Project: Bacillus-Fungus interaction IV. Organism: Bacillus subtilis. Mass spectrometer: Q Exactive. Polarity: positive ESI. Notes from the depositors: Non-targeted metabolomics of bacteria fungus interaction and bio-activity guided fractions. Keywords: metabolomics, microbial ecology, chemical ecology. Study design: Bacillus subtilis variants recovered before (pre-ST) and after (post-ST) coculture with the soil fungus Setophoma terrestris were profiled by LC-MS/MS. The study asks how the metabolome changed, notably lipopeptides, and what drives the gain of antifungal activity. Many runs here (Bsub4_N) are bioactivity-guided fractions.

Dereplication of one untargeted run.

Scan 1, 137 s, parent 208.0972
strong (>30%): 120.0807 [C8H10N+ phenylalanine immonium]
medium (5-30%): 162.0913 [C10H12NO+ (CH2O2 lost)] 166.0862 [C9H12NO2+ (C2H2O lost)]
weak (<5%): 84.9598
Annotation: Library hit: N-acetylphenylalanine; C11H13NO3; [M+H]+; CC(=O)NC(Cc1ccccc1)C(=O)O.

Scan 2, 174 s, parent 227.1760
strong (>30%): 86.0967 [C5H12N+] 227.1758 [precursor]
medium (5-30%): 90.9769 114.0917 [C6H12NO+] 154.1593 [C10H20N+ (C2H3NO2 lost)] 182.1542 [C11H20NO+ (CH3NO lost)] 199.1806 [C11H23N2O+ (CO lost)]
weak (<5%): 84.9599 162.0077
Annotation: Likely formula C12H22N2O2 ([M+H]+, ion C12H23N2O2+). Confidence 0.97.
Possible structures for C12H22N2O2 [M+H]+ (probability): Cyclo(L-leucyl-leucyl), CC(C)CC1NC(=O)C(CC(C)C)NC1=O 0.51; Cyclo-(Leu-Ile), CCC(C)C1N=C(O)C(CC(C)C)N=C1O 0.04; not listed 0.45

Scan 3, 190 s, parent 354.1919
strong (>30%): 159.0807 [C11H11O+] 161.0964 [C11H13O+] 205.0860 [C12H13O3+] 222.1130 [C12H16NO3+]
medium (5-30%): 82.0655 [C5H8N+] 117.0700 [C9H9+] 131.0857 [C10H11+] 132.1019 [C6H14NO2+] 133.1014 [C10H13+] 177.0916 [C11H13O2+] 178.1229 [C11H16NO+] 187.0752 [C12H11O2+] 196.1333 [C11H18NO2+] 204.1022 [C12H14NO2+] 240.1234 [C12H18NO4+] 318.1715 [C18H24NO4+ (2 H2O lost)] 336.1809 [C18H26NO5+ (H2O lost)] 354.1916 [precursor]
Annotation: Likely formula C18H27NO6 ([M+H]+, ion C18H28NO6+). Confidence 0.76.

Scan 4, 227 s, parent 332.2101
strong (>30%): 84.0446 [C4H6NO+] 102.0550 [C4H8NO2+] 106.0500 [C3H8NO3+] 130.0500 [C5H8NO3+] 148.0605 [C5H10NO4+] 149.0600 [C9H9O2+] 209.1537 [C13H21O2+]
medium (5-30%): 81.0702 [C6H9+] 83.0857 [C6H11+] 93.0699 [C7H9+] 95.0856 [C7H11+] 107.0856 [C8H11+] 109.1015 [C8H13+] 120.0654 [C4H10NO3+] 123.1170 [C9H15+] 149.1324 [C11H17+] 296.1855 [C16H26NO4+ (2 H2O lost)] 314.1978 [C16H28NO5+ (H2O lost)]
Annotation: Likely formula C16H29NO6 ([M+H]+, ion C16H30NO6+). Confidence 0.99.
Possible structures for C16H29NO6 [M+H]+ (probability): 3-hydroxyundecanoyl glutamic acid, CCCCCCCCC(O)CC(=O)NC(CCC(=O)O)C(=O)O (in silico) 0.12; not listed 0.88

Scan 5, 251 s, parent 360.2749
strong (>30%): 102.0550 [C4H8NO2+] 120.0656 [C4H10NO3+]
medium (5-30%): 342.2643 [C19H36NO4+ (H2O lost)]
weak (<5%): 324.2537 [C19H34NO3+ (2 H2O lost)]
Annotation: Likely formula C19H37NO5 ([M+H]+, ion C19H38NO5+). Confidence 0.99.
Possible structures for C19H37NO5 [M+H]+ (probability): CC(O)C(NC(=O)CCCCCCCCCCCCCCO)C(=O)O (in silico) 0.09; CCCCCCCCCCCCC(O)CC(=O)NC(C(=O)O)C(C)O (in silico) 0.05; 4-hydroxy-2-(3-hydroxypentadecanoylamino)butanoic acid, CCCCCCCCCCCCC(O)CC(=O)NC(CCO)C(=O)O (in silico) 0.03; not listed 0.83

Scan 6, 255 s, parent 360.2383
strong (>30%): 120.0656 [C4H10NO3+] 223.1695 [C14H23O2+]
medium (5-30%): 81.0701 [C6H9+] 95.0855 [C7H11+] 102.0550 [C4H8NO2+] 107.0857 [C8H11+] 137.1328 [C10H17+] 163.0756 [C10H11O2+] 195.1744 [C13H23O+] 324.2175 [C18H30NO4+ (2 H2O lost)] 342.2646
weak (<5%): 93.0700 106.0499 109.1015 [C8H13+] 149.0966 [C10H13O+] 163.1489 [C12H19+] 324.2511 342.2287
Annotation: Likely formula C18H33NO6 ([M+H]+, ion C18H34NO6+). Class: Carboxylic acids and derivatives. Confidence 0.99.
Possible structures for C18H33NO6 [M+H]+ (probability): CC(O)C(NC(=O)CCCCCCCCCCCCC(=O)O)C(=O)O (in silico) 0.12; not listed 0.88

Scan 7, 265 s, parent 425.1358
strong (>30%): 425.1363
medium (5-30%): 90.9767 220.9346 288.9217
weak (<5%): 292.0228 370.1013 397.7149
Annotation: Not annotated.

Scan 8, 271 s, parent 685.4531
strong (>30%): 86.0966 [C5H12N+] 199.1808 [C11H23N2O+] 201.1234 [C9H17N2O3+] 227.1756 [C12H23N2O2+] 685.4496 [precursor]
medium (5-30%): 115.0868 [C5H11N2O+] 183.1128 [C9H15N2O2+] 185.1654 [C10H21N2O+] 229.1183 245.1868 [C12H25N2O3+] 267.2437 [C16H31N2O+] 296.1978 [C15H26N3O3+] 326.2446 [C17H32N3O3+] 328.1867 [C15H26N3O5+] 342.2030 [C16H28N3O5+] 395.2651 441.2715 [C21H37N4O6+] 554.3561
Annotation: Likely formula C33H60N6O9 ([M+H]+, ion C33H61N6O9+). Confidence 1.00.

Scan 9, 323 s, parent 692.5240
strong (>30%): 551.5032 [C35H67O4+]
medium (5-30%): 81.0702 [C6H9+] 83.0858 [C6H11+] 85.1014 [C6H13+] 91.9033 95.0855 [C7H11+] 97.1014 [C7H13+] 109.1012 [C8H13+] 537.4855 [C34H65O4+]
weak (<5%): 91.0626 123.1170 [C9H15+] 137.1325 [C10H17+] 151.1480 270.1731 580.8682 587.1028 663.6573
Annotation: phosphatidylethanolamine; PE 32:0; C37H74NO8P; [M+H]+.

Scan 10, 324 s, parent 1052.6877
strong (>30%): 86.0966 [C5H12N+] 199.1801 [C11H23N2O+] 227.1757 [C12H23N2O2+]
medium (5-30%): 84.0446 [C4H6NO+] 102.0549 [C4H8NO2+] 130.0500 [C5H8NO3+] 201.1236 [C9H17N2O3+] 229.1189 322.2367 328.1871 340.2495 342.2027 350.2327 368.2430 441.2714 481.3271 685.4484 861.3787
Annotation: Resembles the [M+H]+ spectrum of Surfactin B (CC(C)CCCCCCCCC1CC(=O)NC(CCC(=O)O)C(=O)NC(CC(C)C)C(=O)NC(CC(C)C)C(=O)NC(C(C)C)C(=O)NC(CC(=O)O)C(=O)NC(CC(C)C)C(=O)NC(CC(C)C)C(=O)O1, m/z 1022.6748); the precursor differs by +CH2O. That gives C53H93N7O14 ([M+H]+). The scaffold is a hypothesis.

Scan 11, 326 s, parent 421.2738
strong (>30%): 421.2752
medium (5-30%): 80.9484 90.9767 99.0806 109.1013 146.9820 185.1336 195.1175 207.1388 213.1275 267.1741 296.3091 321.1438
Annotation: Unknown.

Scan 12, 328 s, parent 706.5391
strong (>30%): 551.5042 [C35H67O4+]
medium (5-30%): 81.0702 [C6H9+] 83.0857 [C6H11+] 95.0856 [C7H11+] 97.1013 [C7H13+] 109.1016 [C8H13+] 111.1170 [C8H15+] 123.1169 [C9H15+] 137.1324 [C10H17+] 565.5204 [C36H69O4+]
weak (<5%): 85.1014 [C6H13+] 91.9022
Annotation: The ion is C38H77NO8P+. Confidence 1.00.
